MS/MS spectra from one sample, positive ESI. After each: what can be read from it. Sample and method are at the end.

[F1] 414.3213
57.0707 | 24% <C4H9+>
71.0861 | 39% <C5H11+>
74.0970 | 100%
85.1017 | 15% <C6H13+>
89.0603 | 39%
93.0702 | 6% <C7H9+>
95.0860 | 6% <C7H11+>
113.0727 | 4%
121.0650 | 47% <C8H9O+>
133.0861 | 15%
165.0908 | 20% <C10H13O2+>
209.1168 | 5% <C12H17O3+>
220.7646 | 9%
244.8457 | 4%
271.1540 | 23% <C14H23O5+>
303.3356 | 5%
323.3386 | 4%
338.1833 | 5%
Which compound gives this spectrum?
Ion formula C23H44NO5+; adduct and structure open. Confidence 0.98. Retention 621 s.

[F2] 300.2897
57.0707 | 13% <C4H9+>
62.0608 | 100% <C2H8NO+>
69.0707 | 5% <C5H9+>
71.0859 | 6% <C5H11+>
95.0858 | 9% <C7H11+>
109.1010 | 5% <C8H13+>
186.0207 | 5%
217.8077 | 28%
258.2802 | 9% <C16H36NO+ (loss of C2H2O)>
282.2787 | 7%
283.2624 | 12%
Best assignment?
Lipid: NAE 16:0 (C18H37NO2, [M+H]+). Branching and the place of the chain on the backbone are not determined. Retention 637 s.

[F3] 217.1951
69.0705 | 11% <C5H9+>
80.9484 | 24%
81.0704 | 7% <C6H9+>
90.9773 | 5%
95.0860 | 51% <C7H11+>
105.0702 | 7% <C8H9+>
107.0857 | 8% <C8H11+>
109.1015 | 35% <C8H13+>
119.0857 | 14% <C9H11+ (loss of C7H14)>
121.1016 | 16% <C9H13+ (loss of C7H12)>
123.1172 | 10% <C9H15+ (loss of C7H10)>
133.1013 | 28% <C10H13+ (loss of C6H12)>
135.1170 | 14% <C10H15+ (loss of C6H10)>
147.1168 | 31% <C11H15+ (loss of C5H10)>
161.1326 | 40% <C12H17+ (loss of C4H8)>
175.1488 | 11% <C13H19+ (loss of C3H6)>
189.1638 | 43% <C14H21+ (loss of C2H4)>
217.1952 | 100% <precursor>
What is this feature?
Ion formula C16H25+; adduct and structure open. Confidence 1.00. Retention 639 s.

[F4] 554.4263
57.0705 | 13% <C4H9+>
71.0862 | 10% <C5H11+>
74.0970 | 100%
89.0603 | 22% <C4H9O2+>
110.1095 | 5%
115.0755 | 20% <C6H11O2+>
133.0855 | 7% <C6H13O3+>
217.0258 | 19%
217.0529 | 13%
255.2316 | 69%
303.3110 | 8%
303.3463 | 7%
377.8702 | 6%
526.2473 | 5%
Best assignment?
Ion formula C28H60NO9+; adduct and structure open. Confidence 0.98. Retention 641 s.

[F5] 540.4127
57.0706 | 31% <C4H9+>
59.0498 | 5% <C3H7O+>
69.0704 | 5% <C5H9+>
71.0862 | 20% <C5H11+>
73.0290 | 46% <C3H5O2+>
73.0653 | 5% <C4H9O+>
74.0970 | 100%
85.1019 | 11% <C6H13+>
87.0439 | 4% <C4H7O2+>
89.0602 | 53% <C4H9O2+>
117.0548 | 14% <C5H9O3+>
133.0862 | 23% <C6H13O3+>
177.1125 | 4% <C8H17O4+>
303.3216 | 8%
Best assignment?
Ion formula C27H58NO9+; adduct and structure open. Confidence 0.91. Retention 645 s.

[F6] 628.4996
57.0706 | 26% <C4H9+>
71.0862 | 24% <C5H11+>
73.0654 | 8% <C4H9O+>
74.0971 | 20%
85.1017 | 18% <C6H13+>
87.0447 | 6% <C4H7O2+>
89.0602 | 100% <C4H9O2+>
117.0914 | 4% <C6H13O2+>
133.0861 | 37% <C6H13O3+>
177.1122 | 7% <C8H17O4+>
Which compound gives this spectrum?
Ion formula C32H70NO10+; adduct and structure open. Class: Organooxygen compounds. Confidence 0.99. Retention 654 s.

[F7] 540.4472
57.0706 | 23% <C4H9+>
71.0862 | 23% <C5H11+>
73.0655 | 5% <C4H9O+>
74.0970 | 22%
85.1017 | 12% <C6H13+>
87.0444 | 4% <C4H7O2+>
89.0602 | 100%
133.0861 | 38%
177.1120 | 9%
Identity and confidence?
Ion formula C28H62NO8+; adduct and structure open. Class: Organooxygen compounds. Confidence 0.99. Retention 655 s.

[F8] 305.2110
55.0549 | 25% <C4H7+>
57.0342 | 38% <C3H5O+>
67.0549 | 91% <C5H7+>
69.0705 | 22% <C5H9+>
79.0548 | 100% <C6H7+>
81.0704 | 73% <C6H9+>
91.0548 | 52% <C7H7+>
93.0704 | 92% <C7H9+>
95.0860 | 52% <C7H11+>
105.0703 | 43% <C8H9+>
107.0860 | 32% <C8H11+>
109.1016 | 13% <C8H13+>
119.0859 | 37% <C9H11+>
121.1014 | 29% <C9H13+>
131.0857 | 15% <C10H11+>
133.1013 | 21% <C10H13+>
147.1169 | 14% <C11H15+>
305.2119 | 27% <precursor>
Identity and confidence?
Ion formula C19H29O3+; adduct and structure open. Confidence 1.00. Retention 658 s.

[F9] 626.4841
57.0705 | 10% <C4H9+>
74.0970 | 100%
89.0601 | 8% <C4H9O2+>
283.2630 | 65% <C18H35O2+>
303.3137 | 5%
473.3427 | 6%
Which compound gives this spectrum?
Ion formula C32H68NO10+; adduct and structure open. Class: Fatty Acyls. Confidence 0.98. Retention 662 s.

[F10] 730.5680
57.0706 | 32% <C4H9+>
71.0861 | 26% <C5H11+>
73.0654 | 9% <C4H9O+>
74.0970 | 55%
83.0859 | 6% <C6H11+>
85.1018 | 18% <C6H13+>
87.0444 | 10% <C4H7O2+>
89.0602 | 100% <C4H9O2+>
117.0910 | 7% <C6H13O2+>
133.0860 | 38% <C6H13O3+>
177.1118 | 7% <C8H17O4+>
Which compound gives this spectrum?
Ion formula C37H80NO12+; adduct and structure open. Class: Organooxygen compounds. Confidence 0.98. Retention 664 s.

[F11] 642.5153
57.0706 | 30% <C4H9+>
71.0862 | 31% <C5H11+>
73.0654 | 8% <C4H9O+>
74.0971 | 30%
83.0858 | 5% <C6H11+>
85.1017 | 20% <C6H13+>
87.0445 | 6% <C4H7O2+>
89.0603 | 100% <C4H9O2+>
117.0912 | 6% <C6H13O2+>
133.0860 | 36% <C6H13O3+>
177.1122 | 9% <C8H17O4+>
What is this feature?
Ion formula C33H72NO10+; adduct and structure open. Class: Organooxygen compounds. Confidence 0.99. Retention 666 s.

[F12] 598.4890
57.0706 | 30% <C4H9+>
71.0862 | 31% <C5H11+>
73.0654 | 8% <C4H9O+>
74.0970 | 26%
83.0858 | 4% <C6H11+>
85.1017 | 19% <C6H13+>
87.0445 | 5% <C4H7O2+>
89.0602 | 100%
97.1015 | 5% <C7H13+>
133.0860 | 37%
177.1119 | 9%
Identity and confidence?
Ion formula C31H68NO9+; adduct and structure open. Class: Organooxygen compounds. Confidence 1.00. Retention 666 s.

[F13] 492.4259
57.0706 | 10% <C4H9+>
74.0971 | 100% <C4H12N+>
217.8104 | 11%
303.3248 | 5%
Identity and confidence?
Ion formula C27H58NO6+; adduct and structure open. This ion alone may not settle the call. Confidence 0.96. Retention 667 s.

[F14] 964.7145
71.0862 | 26% <C5H11+>
73.0655 | 11% <C4H9O+>
85.1017 | 17% <C6H13+>
87.0446 | 17% <C4H7O2+>
89.0602 | 100% <C4H9O2+>
97.1016 | 6% <C7H13+>
117.0912 | 8% <C6H13O2+>
133.0861 | 34% <C6H13O3+>
177.1121 | 8% <C8H17O4+>
What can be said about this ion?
Likely formula C48H98O17 ([M+NH4]+, ion C48H102NO17+). Confidence 0.97. Retention 674 s.
Chance of each structure for C48H98O17 [M+NH4]+: 0.30 CCCCCCCCCCCCCCCCOCCOCCOCCOCCOCCOCCOCCOCCOCCOCCOCCOCCOCCOCCOCCOCCO; 0.70 other

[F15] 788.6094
57.0706 | 29% <C4H9+>
69.0705 | 4% <C5H9+>
71.0862 | 28% <C5H11+>
73.0654 | 11% <C4H9O+>
83.0861 | 6% <C6H11+>
85.1017 | 20% <C6H13+>
87.0446 | 12% <C4H7O2+>
89.0602 | 100% <C4H9O2+>
97.1017 | 5% <C7H13+>
117.0913 | 6% <C6H13O2+>
133.0861 | 36% <C6H13O3+>
177.1122 | 9% <C8H17O4+>
Identity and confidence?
Likely formula C40H82O13 ([M+NH4]+, ion C40H86NO13+). Class: Organooxygen compounds. Confidence 0.99. Retention 677 s.
Chance of each structure for C40H82O13 [M+NH4]+: 0.30 CCCCCCCCCCCCCCCCOCCOCCOCCOCCOCCOCCOCCOCCOCCOCCOCCOCCO; 0.70 other

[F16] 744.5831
57.0706 | 29% <C4H9+>
69.0705 | 4% <C5H9+>
71.0861 | 29% <C5H11+>
73.0654 | 10% <C4H9O+>
74.0970 | 15%
83.0861 | 5% <C6H11+>
85.1017 | 21% <C6H13+>
87.0446 | 10% <C4H7O2+>
89.0602 | 100% <C4H9O2+>
97.1016 | 6% <C7H13+>
117.0913 | 6% <C6H13O2+>
133.0860 | 36% <C6H13O3+>
177.1122 | 9% <C8H17O4+>
Which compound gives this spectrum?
Likely formula C38H78O12 ([M+NH4]+, ion C38H82NO12+). Class: Organooxygen compounds. Confidence 0.98. Retention 678 s.
Chance of each structure for C38H78O12 [M+NH4]+: 0.44 CCCCCCCCCCCCCCCCOCCOCCOCCOCCOCCOCCOCCOCCOCCOCCOCCO; 0.56 other

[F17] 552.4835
57.0705 | 15% <C4H9+>
71.0860 | 17% <C5H11+>
74.0970 | 100%
85.1013 | 6% <C6H13+>
89.0603 | 26%
133.0859 | 16%
167.9397 | 4%
303.2991 | 6%
303.3373 | 13%
Which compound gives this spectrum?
Ion formula C30H66NO7+; adduct and structure open. Class: Organooxygen compounds. Confidence 0.95. Retention 682 s.

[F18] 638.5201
55.0550 | 10% <C4H7+>
57.0706 | 20% <C4H9+>
69.0705 | 27% <C5H9+>
71.0861 | 10% <C5H11+>
73.0656 | 6% <C4H9O+>
74.0971 | 59%
81.0704 | 8% <C6H9+>
83.0862 | 25% <C6H11+>
85.1019 | 8% <C6H13+>
89.0602 | 100%
95.0861 | 10% <C7H11+>
97.1016 | 25% <C7H13+>
109.1020 | 5% <C8H13+>
111.1172 | 13% <C8H15+>
133.0860 | 39%
177.1125 | 11%
282.2800 | 17% <C18H36NO+>
310.3113 | 15% <C20H40NO+>
What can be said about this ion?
Ion formula C34H72NO9+; adduct and structure open. Confidence 0.94. Retention 682 s.

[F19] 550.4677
55.0548 | 9% <C4H7+>
57.0706 | 15% <C4H9+>
69.0704 | 25% <C5H9+>
71.0861 | 9% <C5H11+>
74.0970 | 25%
81.0706 | 8% <C6H9+>
83.0861 | 25% <C6H11+>
85.1017 | 7% <C6H13+>
89.0602 | 100%
95.0861 | 10% <C7H11+>
97.1016 | 21% <C7H13+>
109.1013 | 5% <C8H13+>
111.1172 | 11% <C8H15+>
123.1167 | 4% <C9H15+>
133.0861 | 40%
177.1121 | 8%
What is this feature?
Ion formula C30H64NO7+; adduct and structure open. Class: Organooxygen compounds. Confidence 0.95. Retention 684 s.

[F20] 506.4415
55.0548 | 8% <C4H7+>
57.0706 | 12% <C4H9+>
67.0549 | 4% <C5H7+>
69.0705 | 23% <C5H9+>
71.0862 | 9% <C5H11+>
74.0970 | 29%
81.0705 | 7% <C6H9+>
83.0860 | 24% <C6H11+>
85.1017 | 6% <C6H13+>
89.0602 | 100%
95.0858 | 9% <C7H11+>
97.1016 | 22% <C7H13+>
109.1014 | 5% <C8H13+>
111.1173 | 9% <C8H15+>
133.0862 | 33%
177.1123 | 6%
239.1485 | 5%
Best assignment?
Ion formula C28H60NO6+; adduct and structure open. Class: Organooxygen compounds. Confidence 1.00. Retention 684 s.

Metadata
Source given for the study: environmental samples
Acquired on: Q Exactive HF
Preparation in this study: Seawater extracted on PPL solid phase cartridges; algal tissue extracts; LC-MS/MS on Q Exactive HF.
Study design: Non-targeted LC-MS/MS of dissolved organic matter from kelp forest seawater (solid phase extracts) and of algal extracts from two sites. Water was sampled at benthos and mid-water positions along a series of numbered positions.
Sample metadata: material: seawater dissolved organic matter; setting: kelp forest site 2; extract: PPL solid phase extraction; water position: Benthos
Title: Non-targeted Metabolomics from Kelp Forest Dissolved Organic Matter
